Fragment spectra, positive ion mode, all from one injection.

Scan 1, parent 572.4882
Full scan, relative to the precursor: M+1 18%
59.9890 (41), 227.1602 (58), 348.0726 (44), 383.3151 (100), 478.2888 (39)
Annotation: triacylglycerol; TG 30:0; C33H62O6; [M+NH4]+. Sum composition; the individual chains are not resolved. RT 7.5 min. Energy setting: 40.
Peak formulas, by exact mass: 383.3151 C23H43O4+

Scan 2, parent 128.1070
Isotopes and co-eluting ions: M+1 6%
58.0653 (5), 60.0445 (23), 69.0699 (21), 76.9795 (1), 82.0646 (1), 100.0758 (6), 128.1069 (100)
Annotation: The ion is C7H14NO+. Confidence 1.00. RT 7.5 min. Energy setting: 40.
Peak formulas, by exact mass: 58.0653 C3H8N+ (C4H6O lost); 60.0445 C2H6NO+ (C5H8 lost); 69.0699 C5H9+ (C2H5NO lost); 82.0646 C5H8N+ (C2H6O lost); 100.0758 C5H10NO+ (C2H4 lost); 128.1069 C7H14NO+ (precursor)

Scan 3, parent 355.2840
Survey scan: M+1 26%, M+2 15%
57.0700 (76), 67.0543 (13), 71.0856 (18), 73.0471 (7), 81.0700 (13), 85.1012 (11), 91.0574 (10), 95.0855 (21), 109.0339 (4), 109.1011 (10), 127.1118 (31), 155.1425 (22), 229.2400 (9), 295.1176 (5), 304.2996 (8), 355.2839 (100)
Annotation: The ion is C21H39O4+. Confidence 0.98. RT 7.5 min. Energy setting: 40.
Peak formulas, by exact mass: 57.0700 C4H9+; 67.0543 C5H7+; 71.0856 C5H11+; 81.0700 C6H9+; 85.1012 C6H13+; 95.0855 C7H11+; 109.1011 C8H13+; 127.1118 C8H15O+; 155.1425 C10H19O+; 355.2839 C21H39O4+ (precursor)

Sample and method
Acquired on: Thermo Q Exactive HF-X Orbitrap
Method: data-dependent MS/MS, positive mode
Run type: pooled QC
Run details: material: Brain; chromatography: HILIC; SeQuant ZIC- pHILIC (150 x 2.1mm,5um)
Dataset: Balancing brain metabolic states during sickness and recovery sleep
